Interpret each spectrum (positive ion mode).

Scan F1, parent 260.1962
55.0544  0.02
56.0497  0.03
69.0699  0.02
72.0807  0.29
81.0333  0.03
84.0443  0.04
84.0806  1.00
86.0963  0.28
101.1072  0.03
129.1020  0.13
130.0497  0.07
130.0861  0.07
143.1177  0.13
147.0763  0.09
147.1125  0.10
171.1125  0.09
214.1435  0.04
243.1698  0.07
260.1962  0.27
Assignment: [M+H]+, C12H25N3O3, CCC(C)C(NC(=O)C(N)CCCCN)C(=O)O, Lysyl-Isoleucine [level 2] A positional isomer or stereoisomer could give the same spectrum. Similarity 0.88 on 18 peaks. Eluted at 65 s.
Fragment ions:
  56.0497 = C3H6N+
  69.0699 = C5H9+
  72.0807 = C4H10N+
  84.0443 = C4H6NO+
  84.0806 = C5H10N+
  86.0963 = C5H12N+
  101.1072 = C5H13N2+
  129.1020 = C6H13N2O+
  130.0497 = C5H8NO3+
  130.0861 = C6H12NO2+
  143.1177 = C7H15N2O+
  147.0763 = C5H11N2O3+
  147.1125 = C6H15N2O2+
  171.1125 = C8H15N2O2+
  243.1698 = C12H23N2O3+
  260.1962 = precursor

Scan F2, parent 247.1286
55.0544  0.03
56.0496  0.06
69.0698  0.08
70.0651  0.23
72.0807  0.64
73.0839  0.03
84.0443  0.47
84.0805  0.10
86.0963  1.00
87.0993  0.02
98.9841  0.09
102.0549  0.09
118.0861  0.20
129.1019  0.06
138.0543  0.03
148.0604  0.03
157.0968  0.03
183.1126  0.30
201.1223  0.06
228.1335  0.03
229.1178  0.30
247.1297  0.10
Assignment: Ion formula C10H19N2O5+; adduct and structure open. (p = 1.00). Eluted at 66 s.
Fragment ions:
  56.0496 = C3H6N+
  69.0698 = C5H9+
  70.0651 = C4H8N+
  72.0807 = C4H10N+
  84.0443 = C4H6NO+
  84.0805 = C5H10N+
  86.0963 = C5H12N+
  102.0549 = C4H8NO2+
  118.0861 = C5H12NO2+
  129.1019 = C6H13N2O+
  183.1126 = C9H15N2O2+
  201.1223 = C9H17N2O3+
  229.1178 = C10H17N2O4+
  247.1297 = precursor

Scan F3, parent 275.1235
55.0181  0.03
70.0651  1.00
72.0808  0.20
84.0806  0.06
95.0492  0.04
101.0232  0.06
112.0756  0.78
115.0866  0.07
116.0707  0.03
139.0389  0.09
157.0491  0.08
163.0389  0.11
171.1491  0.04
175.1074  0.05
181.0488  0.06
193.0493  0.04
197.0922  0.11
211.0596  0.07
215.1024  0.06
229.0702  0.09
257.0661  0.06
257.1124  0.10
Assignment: Likely formula C11H18N2O6 ([M+H]+, ion C11H19N2O6+). Class: Carboxylic acids and derivatives. (p = 0.97). Eluted at 69 s.
Fragment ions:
  70.0651 = C4H8N+
  72.0808 = C4H10N+
  84.0806 = C5H10N+
  101.0232 = C4H5O3+
  112.0756 = C6H10NO+
  115.0866 = C5H11N2O+
  139.0389 = C7H7O3+
  157.0491 = C7H9O4+
  163.0389 = C9H7O3+
  175.1074 = C7H15N2O3+
  181.0488 = C9H9O4+
  193.0493 = C10H9O4+
  197.0922 = C9H13N2O3+
  211.0596 = C10H11O5+
  215.1024 = C9H15N2O4+
  229.0702 = C10H13O6+
  257.1124 = C11H17N2O5+
Chance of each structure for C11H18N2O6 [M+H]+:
  CC(=O)NCCCC(NC(=O)CCC(=O)O)C(=O)O (in silico): 11%
  CC(=O)NC(CCCNC(=O)CCC(=O)O)C(=O)O (in silico): 6%
  none of these: 83%

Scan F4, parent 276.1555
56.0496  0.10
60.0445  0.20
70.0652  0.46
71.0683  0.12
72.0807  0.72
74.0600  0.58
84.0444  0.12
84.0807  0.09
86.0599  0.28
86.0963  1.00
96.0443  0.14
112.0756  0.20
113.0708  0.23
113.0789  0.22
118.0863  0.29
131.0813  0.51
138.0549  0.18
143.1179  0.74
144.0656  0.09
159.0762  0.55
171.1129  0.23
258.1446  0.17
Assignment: Likely formula C11H21N3O5 ([M+H]+, ion C11H22N3O5+). (p = 0.97). Eluted at 70 s.
Fragment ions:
  56.0496 = C3H6N+
  60.0445 = C2H6NO+
  70.0652 = C4H8N+
  72.0807 = C4H10N+
  74.0600 = C3H8NO+
  84.0444 = C4H6NO+
  84.0807 = C5H10N+
  86.0599 = C4H8NO+
  86.0963 = C5H12N+
  96.0443 = C5H6NO+
  112.0756 = C6H10NO+
  113.0708 = C5H9N2O+
  118.0863 = C5H12NO2+
  131.0813 = C5H11N2O2+
  138.0549 = C7H8NO2+
  143.1179 = C7H15N2O+
  144.0656 = C6H10NO3+
  159.0762 = C6H11N2O3+
  171.1129 = C8H15N2O2+
  258.1446 = C11H20N3O4+
Chance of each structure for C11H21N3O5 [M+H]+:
  Gly-Thr-Val, CC(C)C(NC(=O)C(NC(=O)CN)C(C)O)C(=O)O: 29%
  Ser-Ala-Val, CC(NC(=O)C(N)CO)C(=O)NC(C(=O)O)C(C)C: 13%
  Ala-Ser-Val, CC(N)C(=O)NC(CO)C(=O)NC(C(=O)O)C(C)C: 3%
  none of these: 55%

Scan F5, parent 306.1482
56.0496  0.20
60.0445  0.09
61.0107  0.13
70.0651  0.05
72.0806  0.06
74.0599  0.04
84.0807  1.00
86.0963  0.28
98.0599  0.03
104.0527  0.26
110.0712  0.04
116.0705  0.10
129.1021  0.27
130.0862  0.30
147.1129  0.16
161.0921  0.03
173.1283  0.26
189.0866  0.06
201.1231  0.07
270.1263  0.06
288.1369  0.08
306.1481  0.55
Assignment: Likely formula C12H23N3O4S ([M+H]+, ion C12H24N3O4S+). Class: Carboxylic acids and derivatives. (p = 0.98). Eluted at 71 s.
Fragment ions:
  56.0496 = C3H6N+
  60.0445 = C2H6NO+
  61.0107 = C2H5S+
  70.0651 = C4H8N+
  72.0806 = C4H10N+
  74.0599 = C3H8NO+
  84.0807 = C5H10N+
  86.0963 = C5H12N+
  104.0527 = C4H10NS+
  116.0705 = C5H10NO2+
  129.1021 = C6H13N2O+
  130.0862 = C6H12NO2+
  147.1129 = C6H15N2O2+
  173.1283 = C8H17N2O2+
  189.0866 = C7H13N2O4+
  201.1231 = C9H17N2O3+
  270.1263 = C12H20N3O2S+
  288.1369 = C12H22N3O3S+
  306.1481 = precursor
Chance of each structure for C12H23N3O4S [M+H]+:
  CSCCC(NC=O)C(=O)NC(CCCCN)C(=O)O (in silico): 20%
  none of these: 80%

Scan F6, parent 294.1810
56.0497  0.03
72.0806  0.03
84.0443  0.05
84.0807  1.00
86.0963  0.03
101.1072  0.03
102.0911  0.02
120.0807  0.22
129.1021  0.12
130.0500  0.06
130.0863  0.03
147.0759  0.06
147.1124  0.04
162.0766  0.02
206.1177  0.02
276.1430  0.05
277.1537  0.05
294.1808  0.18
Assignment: Likely formula C15H23N3O3 ([M+H]+, ion C15H24N3O3+). (p = 0.99). Eluted at 71 s.
Fragment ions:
  84.0443 = C4H6NO+
  84.0807 = C5H10N+
  120.0807 = C8H10N+
  129.1021 = C6H13N2O+
  130.0500 = C5H8NO3+
  147.0759 = C5H11N2O3+
  147.1124 = C6H15N2O2+
  277.1537 = C15H21N2O3+
  294.1808 = precursor
Chance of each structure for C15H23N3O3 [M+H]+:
  Lysylphenylalanine, NCCCCC(N)C(=O)NC(Cc1ccccc1)C(=O)O: 47%
  phenylalanyllysine, NCCCCC(NC(=O)C(N)Cc1ccccc1)C(=O)O: 11%
  none of these: 42%

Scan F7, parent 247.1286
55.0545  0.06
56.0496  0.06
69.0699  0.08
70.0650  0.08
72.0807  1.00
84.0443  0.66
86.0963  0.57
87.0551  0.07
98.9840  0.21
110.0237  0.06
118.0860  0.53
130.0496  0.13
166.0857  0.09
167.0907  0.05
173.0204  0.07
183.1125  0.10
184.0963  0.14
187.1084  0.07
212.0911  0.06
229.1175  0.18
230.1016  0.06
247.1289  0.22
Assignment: Likely formula C10H18N2O5 ([M+H]+, ion C10H19N2O5+). Class: Carboxylic acids and derivatives. (p = 0.97). Eluted at 89 s.
Fragment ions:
  55.0545 = C4H7+
  56.0496 = C3H6N+
  69.0699 = C5H9+
  70.0650 = C4H8N+
  72.0807 = C4H10N+
  84.0443 = C4H6NO+
  86.0963 = C5H12N+
  87.0551 = C3H7N2O+
  110.0237 = C5H4NO2+
  118.0860 = C5H12NO2+
  130.0496 = C5H8NO3+
  166.0857 = C9H12NO2+
  167.0907 = C6H15O5+
  183.1125 = C9H15N2O2+
  184.0963 = C9H14NO3+
  187.1084 = C8H15N2O3+
  212.0911 = C10H14NO4+
  229.1175 = C10H17N2O4+
  230.1016 = C10H16NO5+
  247.1289 = precursor
Chance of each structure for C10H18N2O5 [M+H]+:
  gamma-glutamylvaline, CC(C)C(NC(=O)CCC(N)C(=O)O)C(=O)O: 25%
  H-glu-val-oh, CC(C)C(NC(=O)C(N)CCC(=O)O)C(=O)O: 7%
  Asp-Ile, CCC(C)C(NC(=O)C(N)CC(=O)O)C(=O)O: 5%
  2-amino-5-[[(1S)-1-carboxybutyl]amino]-5-oxopentanoic acid, CCCC(NC(=O)CCC(N)C(=O)O)C(=O)O: 4%
  none of these: 59%

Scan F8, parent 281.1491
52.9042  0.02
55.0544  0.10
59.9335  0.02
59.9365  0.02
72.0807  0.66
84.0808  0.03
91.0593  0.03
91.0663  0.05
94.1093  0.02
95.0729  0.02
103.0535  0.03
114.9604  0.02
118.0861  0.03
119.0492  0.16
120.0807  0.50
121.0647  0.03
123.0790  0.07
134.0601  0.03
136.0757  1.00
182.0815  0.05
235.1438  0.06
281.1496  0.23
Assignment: Likely formula C14H20N2O4 ([M+H]+, ion C14H21N2O4+). Class: Carboxylic acids and derivatives. (p = 0.97). Eluted at 91 s.
Fragment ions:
  55.0544 = C4H7+
  72.0807 = C4H10N+
  119.0492 = C8H7O+
  120.0807 = C8H10N+
  136.0757 = C8H10NO+
  182.0815 = C9H12NO3+
  235.1438 = C13H19N2O2+
  281.1496 = precursor
Chance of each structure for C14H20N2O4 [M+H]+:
  Val-Tyr, CC(C)C(N)C(=O)NC(Cc1ccc(O)cc1)C(=O)O: 17%
  Tyrosyl-Valine, CC(C)C(NC(=O)C(N)Cc1ccc(O)cc1)C(=O)O: 4%
  none of these: 79%

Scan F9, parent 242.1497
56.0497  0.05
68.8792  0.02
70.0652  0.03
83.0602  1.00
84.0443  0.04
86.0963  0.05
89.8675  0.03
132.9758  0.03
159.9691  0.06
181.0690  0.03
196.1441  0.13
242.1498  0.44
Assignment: Ion formula C11H20N3O3+; adduct and structure open. Class: Carboxylic acids and derivatives. (p = 0.99). Eluted at 107 s.
Fragment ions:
  56.0497 = C3H6N+
  83.0602 = C4H7N2+
  86.0963 = C5H12N+
  196.1441 = C10H18N3O+
  242.1498 = precursor

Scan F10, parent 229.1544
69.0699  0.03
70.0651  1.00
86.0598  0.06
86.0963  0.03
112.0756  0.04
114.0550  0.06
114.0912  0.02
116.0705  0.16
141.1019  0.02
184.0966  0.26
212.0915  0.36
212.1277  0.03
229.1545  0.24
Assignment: Likely formula C11H20N2O3 ([M+H]+, ion C11H21N2O3+). (p = 0.98). Eluted at 123 s.
Fragment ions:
  70.0651 = C4H8N+
  86.0598 = C4H8NO+
  112.0756 = C6H10NO+
  114.0550 = C5H8NO2+
  116.0705 = C5H10NO2+
  184.0966 = C9H14NO3+
  229.1545 = precursor
Chance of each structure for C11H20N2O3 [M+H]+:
  1-(6-aminohexanoyl)pyrrolidine-2-carboxylic acid, NCCCCCC(=O)N1CCCC1C(=O)O (in silico): 10%
  none of these: 90%

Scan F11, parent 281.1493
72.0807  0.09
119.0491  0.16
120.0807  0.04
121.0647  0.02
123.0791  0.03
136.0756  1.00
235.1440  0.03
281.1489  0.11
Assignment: Level 2: Tyrosyl-Valine | C14H20N2O4 | [M+H]+ | CC(C)C(NC(=O)C(N)Cc1ccc(O)cc1)C(=O)O. Compound class: Organic acids and derivatives / Carboxylic acids and derivatives. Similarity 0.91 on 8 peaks. Eluted at 125 s.
Fragment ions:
  72.0807 = C4H10N+ valine immonium
  119.0491 = C8H7O+
  121.0647 = C8H9O+
  136.0756 = C8H10NO+ tyrosine immonium
  235.1440 = C13H19N2O2+
  281.1489 = precursor

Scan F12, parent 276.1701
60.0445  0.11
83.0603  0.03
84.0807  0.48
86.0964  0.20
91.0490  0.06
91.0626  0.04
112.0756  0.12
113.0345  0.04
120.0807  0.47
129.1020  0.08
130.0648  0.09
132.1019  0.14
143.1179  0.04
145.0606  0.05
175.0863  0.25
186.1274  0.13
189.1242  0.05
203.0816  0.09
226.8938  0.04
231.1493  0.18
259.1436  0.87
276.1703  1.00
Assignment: Likely formula C15H21N3O2 ([M+H]+, ion C15H22N3O2+). Class: Carboxylic acids and derivatives. (p = 0.77). Eluted at 158 s.
Fragment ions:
  60.0445 = C2H6NO+
  84.0807 = C5H10N+
  86.0964 = C5H12N+
  112.0756 = C6H10NO+
  113.0345 = C4H5N2O2+
  120.0807 = C8H10N+
  129.1020 = C6H13N2O+
  130.0648 = C9H8N+
  132.1019 = C6H14NO2+
  143.1179 = C7H15N2O+
  175.0863 = C10H11N2O+
  186.1274 = C13H16N+
  203.0816 = C11H11N2O2+
  231.1493 = C14H19N2O+
  259.1436 = C15H19N2O2+
  276.1703 = precursor
Chance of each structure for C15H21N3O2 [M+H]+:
  3-(4-aminobutyl)-6-benzylpiperazine-2,5-dione, NCCCCC1NC(=O)C(Cc2ccccc2)NC1=O: 37%
  none of these: 63%

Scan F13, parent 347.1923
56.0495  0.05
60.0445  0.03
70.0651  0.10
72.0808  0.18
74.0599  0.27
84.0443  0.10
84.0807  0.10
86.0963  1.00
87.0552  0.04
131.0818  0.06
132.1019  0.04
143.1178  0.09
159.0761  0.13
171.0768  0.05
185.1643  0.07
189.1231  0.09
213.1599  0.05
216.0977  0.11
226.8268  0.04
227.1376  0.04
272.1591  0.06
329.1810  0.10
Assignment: Likely formula C14H26N4O6 ([M+H]+, ion C14H27N4O6+). (p = 0.97). Eluted at 174 s.
Fragment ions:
  56.0495 = C3H6N+
  70.0651 = C4H8N+
  72.0808 = C4H10N+
  74.0599 = C3H8NO+
  84.0443 = C4H6NO+
  84.0807 = C5H10N+
  86.0963 = C5H12N+
  131.0818 = C5H11N2O2+
  132.1019 = C6H14NO2+
  143.1178 = C7H15N2O+
  159.0761 = C6H11N2O3+
  171.0768 = C7H11N2O3+
  185.1643 = C10H21N2O+
  189.1231 = C8H17N2O3+
  213.1599 = C11H21N2O2+
  216.0977 = C8H14N3O4+
  272.1591 = C12H22N3O4+
  329.1810 = C14H25N4O5+

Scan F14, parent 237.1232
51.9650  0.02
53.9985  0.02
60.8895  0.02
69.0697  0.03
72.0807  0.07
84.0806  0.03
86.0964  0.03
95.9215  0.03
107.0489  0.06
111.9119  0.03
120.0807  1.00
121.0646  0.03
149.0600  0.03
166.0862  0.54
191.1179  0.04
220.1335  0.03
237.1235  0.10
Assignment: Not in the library, but it fragments like Glycyl-L-phenylalanine (NCC(=O)NC(Cc1ccccc1)C(=O)O) offset by +14.0157 = +CH2. Likely C12H16N2O3, observed as [M+H]+. Most simply one more CH2 (methylated form or homolog), position undetermined. The link is tentative. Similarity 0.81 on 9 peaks. Eluted at 174 s.
Fragment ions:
  69.0697 = C5H9+
  72.0807 = C4H10N+
  84.0806 = C5H10N+
  86.0964 = C5H12N+
  107.0489 = C7H7O+
  120.0807 = C8H10N+
  121.0646 = C8H9O+
  149.0600 = C9H9O2+
  166.0862 = C9H12NO2+
  191.1179 = C11H15N2O+
  237.1235 = precursor

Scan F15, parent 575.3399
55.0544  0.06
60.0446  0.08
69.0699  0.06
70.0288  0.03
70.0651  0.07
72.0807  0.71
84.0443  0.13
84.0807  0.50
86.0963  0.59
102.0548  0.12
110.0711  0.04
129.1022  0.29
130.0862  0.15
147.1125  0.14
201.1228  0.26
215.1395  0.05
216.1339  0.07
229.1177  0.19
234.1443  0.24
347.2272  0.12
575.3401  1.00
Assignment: Likely formula C25H46N6O9 ([M+H]+, ion C25H47N6O9+). Class: Carboxylic acids and derivatives. (p = 1.00). Eluted at 177 s.
Fragment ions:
  55.0544 = C4H7+
  60.0446 = C2H6NO+
  69.0699 = C5H9+
  70.0288 = C3H4NO+
  70.0651 = C4H8N+
  72.0807 = C4H10N+
  84.0443 = C4H6NO+
  84.0807 = C5H10N+
  86.0963 = C5H12N+
  102.0548 = C4H8NO2+
  110.0711 = C5H8N3+
  129.1022 = C6H13N2O+
  130.0862 = C6H12NO2+
  147.1125 = C6H15N2O2+
  201.1228 = C9H17N2O3+
  215.1395 = C10H19N2O3+
  216.1339 = C9H18N3O3+
  229.1177 = C10H17N2O4+
  234.1443 = C9H20N3O4+
  347.2272 = C15H31N4O5+
  575.3401 = precursor
Chance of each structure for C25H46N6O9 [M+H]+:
  CCC(C)C(NC(=O)C(CCC(=O)O)NC(=O)C(N)C(C)C)C(=O)NC(CO)C(=O)NC(CCCCN)C(=O)O (in silico): 13%
  none of these: 87%

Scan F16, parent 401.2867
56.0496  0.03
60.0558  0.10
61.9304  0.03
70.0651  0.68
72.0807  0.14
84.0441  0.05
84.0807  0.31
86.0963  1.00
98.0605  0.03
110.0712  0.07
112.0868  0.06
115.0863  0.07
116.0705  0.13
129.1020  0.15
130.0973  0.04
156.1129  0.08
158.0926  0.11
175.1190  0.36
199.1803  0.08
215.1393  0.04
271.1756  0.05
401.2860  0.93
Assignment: C18H36N6O4, [M+H]+: leucylisoleucylarginine or an isomer (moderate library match). CCC(C)C(NC(=O)C(N)CC(C)C)C(=O)NC(CCCN=C(N)N)C(=O)O Ambiguous: leucylleucylarginine (CC(C)CC(N)C(=O)NC(CC(C)C)C(=O)NC(CCCN=C(N)N)C(=O)O) fits too. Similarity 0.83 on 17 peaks. Eluted at 179 s.
Fragment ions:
  70.0651 = C4H8N+
  72.0807 = C4H10N+
  84.0441 = C4H6NO+
  84.0807 = C5H10N+
  86.0963 = C5H12N+
  110.0712 = C5H8N3+
  112.0868 = C5H10N3+
  115.0863 = C5H11N2O+
  116.0705 = C5H10NO2+
  129.1020 = C6H13N2O+
  130.0973 = C5H12N3O+
  156.1129 = C7H14N3O+
  158.0926 = C6H12N3O2+
  175.1190 = C6H15N4O2+
  199.1803 = C11H23N2O+
  271.1756 = C12H23N4O3+
  401.2860 = precursor

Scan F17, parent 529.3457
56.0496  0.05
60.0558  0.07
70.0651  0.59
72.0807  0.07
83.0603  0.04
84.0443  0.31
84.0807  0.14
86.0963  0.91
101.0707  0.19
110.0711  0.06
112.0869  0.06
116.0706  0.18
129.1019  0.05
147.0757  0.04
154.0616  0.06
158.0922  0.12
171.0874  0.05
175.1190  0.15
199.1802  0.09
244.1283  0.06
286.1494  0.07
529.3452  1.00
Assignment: Ion formula C23H45N8O6+; adduct and structure open. (p = 0.97). Eluted at 179 s.
Fragment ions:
  56.0496 = C3H6N+
  70.0651 = C4H8N+
  72.0807 = C4H10N+
  83.0603 = C4H7N2+
  84.0443 = C4H6NO+
  84.0807 = C5H10N+
  86.0963 = C5H12N+
  101.0707 = C4H9N2O+
  110.0711 = C5H8N3+
  112.0869 = C5H10N3+
  116.0706 = C5H10NO2+
  129.1019 = C6H13N2O+
  147.0757 = C5H11N2O3+
  154.0616 = C6H8N3O2+
  158.0922 = C6H12N3O2+
  171.0874 = C6H11N4O2+
  175.1190 = C6H15N4O2+
  199.1802 = C11H23N2O+
  244.1283 = C10H18N3O4+
  529.3452 = precursor

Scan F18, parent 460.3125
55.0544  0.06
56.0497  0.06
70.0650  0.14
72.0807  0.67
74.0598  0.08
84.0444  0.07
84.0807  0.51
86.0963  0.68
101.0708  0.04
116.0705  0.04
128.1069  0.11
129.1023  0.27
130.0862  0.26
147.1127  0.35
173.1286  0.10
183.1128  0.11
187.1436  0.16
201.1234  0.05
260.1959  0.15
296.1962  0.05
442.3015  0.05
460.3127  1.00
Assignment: Likely formula C21H41N5O6 ([M+H]+, ion C21H42N5O6+). Class: Polypeptides. (p = 1.00). Eluted at 181 s.
Fragment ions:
  55.0544 = C4H7+
  56.0497 = C3H6N+
  70.0650 = C4H8N+
  72.0807 = C4H10N+
  74.0598 = C3H8NO+
  84.0444 = C4H6NO+
  84.0807 = C5H10N+
  86.0963 = C5H12N+
  101.0708 = C4H9N2O+
  116.0705 = C5H10NO2+
  128.1069 = C7H14NO+
  129.1023 = C6H13N2O+
  130.0862 = C6H12NO2+
  147.1127 = C6H15N2O2+
  173.1286 = C8H17N2O2+
  183.1128 = C9H15N2O2+
  187.1436 = C9H19N2O2+
  201.1234 = C9H17N2O3+
  260.1959 = C12H26N3O3+
  296.1962 = C15H26N3O3+
  442.3015 = C21H40N5O5+
  460.3127 = precursor

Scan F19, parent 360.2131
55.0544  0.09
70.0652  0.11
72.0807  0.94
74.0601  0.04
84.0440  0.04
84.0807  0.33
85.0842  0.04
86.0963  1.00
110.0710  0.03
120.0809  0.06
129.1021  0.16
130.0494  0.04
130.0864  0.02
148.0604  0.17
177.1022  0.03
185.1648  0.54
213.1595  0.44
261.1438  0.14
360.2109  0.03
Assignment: Likely formula C16H29N3O6 ([M+H]+, ion C16H30N3O6+). Class: Polypeptides. (p = 0.96). Eluted at 181 s.
Fragment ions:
  55.0544 = C4H7+
  70.0652 = C4H8N+
  72.0807 = C4H10N+
  74.0601 = C3H8NO+
  84.0440 = C4H6NO+
  84.0807 = C5H10N+
  86.0963 = C5H12N+
  120.0809 = C8H10N+
  129.1021 = C6H13N2O+
  148.0604 = C5H10NO4+
  185.1648 = C10H21N2O+
  213.1595 = C11H21N2O2+
  261.1438 = C11H21N2O5+
  360.2109 = precursor
Chance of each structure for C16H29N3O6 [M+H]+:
  Ile-Val-Glu, CCC(C)C(N)C(=O)NC(C(=O)NC(CCC(=O)O)C(=O)O)C(C)C: 48%
  Leu-Val-Glu, CC(C)CC(N)C(=O)NC(C(=O)NC(CCC(=O)O)C(=O)O)C(C)C: 6%
  Val-Ile-Glu, CCC(C)C(NC(=O)C(N)C(C)C)C(=O)NC(CCC(=O)O)C(=O)O: 4%
  none of these: 42%

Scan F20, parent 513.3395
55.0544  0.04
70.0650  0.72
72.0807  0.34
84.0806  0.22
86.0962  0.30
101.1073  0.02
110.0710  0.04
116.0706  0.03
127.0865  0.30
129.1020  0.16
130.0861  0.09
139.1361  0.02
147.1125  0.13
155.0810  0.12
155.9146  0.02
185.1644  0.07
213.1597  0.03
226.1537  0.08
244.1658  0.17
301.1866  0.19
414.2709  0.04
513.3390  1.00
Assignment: Likely formula C24H44N6O6 ([M+H]+, ion C24H45N6O6+). (p = 0.96). Eluted at 182 s.
Fragment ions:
  55.0544 = C4H7+
  70.0650 = C4H8N+
  72.0807 = C4H10N+
  84.0806 = C5H10N+
  86.0962 = C5H12N+
  110.0710 = C5H8N3+
  116.0706 = C5H10NO2+
  127.0865 = C6H11N2O+
  129.1020 = C6H13N2O+
  130.0861 = C6H12NO2+
  147.1125 = C6H15N2O2+
  155.0810 = C7H11N2O2+
  185.1644 = C10H21N2O+
  213.1597 = C11H21N2O2+
  226.1537 = C9H18N6O+•
  244.1658 = C11H22N3O3+
  301.1866 = C13H25N4O4+
  414.2709 = C19H36N5O5+
  513.3390 = precursor

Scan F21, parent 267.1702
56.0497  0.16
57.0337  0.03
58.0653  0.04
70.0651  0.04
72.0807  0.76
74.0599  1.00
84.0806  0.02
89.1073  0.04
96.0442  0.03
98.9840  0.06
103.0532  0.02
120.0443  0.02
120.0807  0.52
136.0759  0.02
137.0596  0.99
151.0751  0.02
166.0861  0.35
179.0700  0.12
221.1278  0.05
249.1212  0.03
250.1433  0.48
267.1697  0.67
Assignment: Ion formula C14H23N2O3+; adduct and structure open. Class: Phenols. (p = 0.99). Eluted at 183 s.
Fragment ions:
  56.0497 = C3H6N+
  70.0651 = C4H8N+
  72.0807 = C4H10N+
  74.0599 = C3H8NO+
  89.1073 = C4H13N2+
  120.0807 = C8H10N+
  137.0596 = C8H9O2+
  166.0861 = C9H12NO2+
  179.0700 = C10H11O3+
  221.1278 = C12H17N2O2+
  250.1433 = C14H20NO3+
  267.1697 = precursor

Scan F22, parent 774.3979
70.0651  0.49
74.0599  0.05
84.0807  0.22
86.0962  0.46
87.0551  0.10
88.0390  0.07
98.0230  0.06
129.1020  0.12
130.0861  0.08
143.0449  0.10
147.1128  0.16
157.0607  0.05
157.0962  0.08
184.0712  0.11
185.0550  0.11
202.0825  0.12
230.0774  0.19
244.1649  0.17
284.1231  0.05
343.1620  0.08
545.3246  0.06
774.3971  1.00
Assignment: Likely formula C32H55N9O13 ([M+H]+, ion C32H56N9O13+). (p = 0.91). Eluted at 183 s.
Fragment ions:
  70.0651 = C4H8N+
  74.0599 = C3H8NO+
  84.0807 = C5H10N+
  86.0962 = C5H12N+
  87.0551 = C3H7N2O+
  88.0390 = C3H6NO2+
  98.0230 = C4H4NO2+
  129.1020 = C6H13N2O+
  130.0861 = C6H12NO2+
  143.0449 = C5H7N2O3+
  147.1128 = C6H15N2O2+
  157.0607 = C6H9N2O3+
  157.0962 = C7H13N2O2+
  184.0712 = C7H10N3O3+
  185.0550 = C7H9N2O4+
  244.1649 = C11H22N3O3+
  284.1231 = C12H18N3O5+
  774.3971 = precursor

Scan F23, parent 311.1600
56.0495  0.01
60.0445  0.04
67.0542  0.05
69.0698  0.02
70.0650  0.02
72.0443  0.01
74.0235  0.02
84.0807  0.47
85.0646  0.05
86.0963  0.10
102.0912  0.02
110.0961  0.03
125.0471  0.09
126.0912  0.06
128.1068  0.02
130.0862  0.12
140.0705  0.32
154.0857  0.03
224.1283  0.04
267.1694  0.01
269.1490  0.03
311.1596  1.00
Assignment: Likely formula C15H22N2O5 ([M+H]+, ion C15H23N2O5+). Class: Carboxylic acids and derivatives. (p = 0.98). Eluted at 185 s.
Fragment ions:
  60.0445 = C2H6NO+
  67.0542 = C5H7+
  69.0698 = C5H9+
  84.0807 = C5H10N+
  85.0646 = C5H9O+
  86.0963 = C5H12N+
  110.0961 = C7H12N+
  125.0471 = C6H7NO2+•
  126.0912 = C7H12NO+
  128.1068 = C7H14NO+
  130.0862 = C6H12NO2+
  140.0705 = C7H10NO2+
  154.0857 = C8H12NO2+
  224.1283 = C12H18NO3+
  269.1490 = C13H21N2O4+
  311.1596 = precursor
Chance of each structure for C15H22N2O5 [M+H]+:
  COc1cn(CCCCC(NC(C)=O)C(=O)O)c(C)cc1=O (in silico): 7%
  CCc1c(O)c(=O)ccn1CCCCC(NC(C)=O)C(=O)O (in silico): 3%
  none of these: 90%

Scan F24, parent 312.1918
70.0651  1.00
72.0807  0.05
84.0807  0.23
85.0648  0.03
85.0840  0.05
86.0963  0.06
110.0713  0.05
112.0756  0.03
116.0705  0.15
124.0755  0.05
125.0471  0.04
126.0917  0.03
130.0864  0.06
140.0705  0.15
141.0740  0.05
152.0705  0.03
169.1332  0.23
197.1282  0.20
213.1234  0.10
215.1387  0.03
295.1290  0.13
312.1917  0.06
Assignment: Level 3: C15H25N3O4 | [M+H]+ | Val-pro-pro or isomer | N1(C(=O)C(N)C(C)C)CCCC1C(=O)N1CCCC1C(=O)O. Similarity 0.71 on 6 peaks. Eluted at 187 s.
Fragment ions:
  70.0651 = C4H8N+
  72.0807 = C4H10N+
  116.0705 = C5H10NO2+
  169.1332 = C9H17N2O+
  197.1282 = C10H17N2O2+
  213.1234 = C10H17N2O3+
  312.1917 = precursor

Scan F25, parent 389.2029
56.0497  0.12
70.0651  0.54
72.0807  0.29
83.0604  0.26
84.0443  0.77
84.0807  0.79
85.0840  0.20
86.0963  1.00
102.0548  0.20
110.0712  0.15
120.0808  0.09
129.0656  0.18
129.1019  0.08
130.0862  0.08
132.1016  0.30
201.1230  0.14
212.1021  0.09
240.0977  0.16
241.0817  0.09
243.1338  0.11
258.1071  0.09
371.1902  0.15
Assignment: Likely formula C16H28N4O7 ([M+H]+, ion C16H29N4O7+). (p = 0.97). Eluted at 187 s.
Fragment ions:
  56.0497 = C3H6N+
  70.0651 = C4H8N+
  72.0807 = C4H10N+
  83.0604 = C4H7N2+
  84.0443 = C4H6NO+
  84.0807 = C5H10N+
  86.0963 = C5H12N+
  102.0548 = C4H8NO2+
  110.0712 = C5H8N3+
  120.0808 = C8H10N+
  129.0656 = C5H9N2O2+
  129.1019 = C6H13N2O+
  130.0862 = C6H12NO2+
  132.1016 = C6H14NO2+
  201.1230 = C9H17N2O3+
  212.1021 = C9H14N3O3+
  240.0977 = C10H14N3O4+
  241.0817 = C10H13N2O5+
  243.1338 = C11H19N2O4+
  258.1071 = C10H16N3O5+

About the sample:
Organism or sample type: Mus musculus
Mass spectrometer: Q Exactive
Genotype: heterozygous Baat knockout
Extract: 70% methanol
Material: feces
Title: BAAT knockout mouse metabolome
Tags: Mouse, bile acid, BAAT
MassIVE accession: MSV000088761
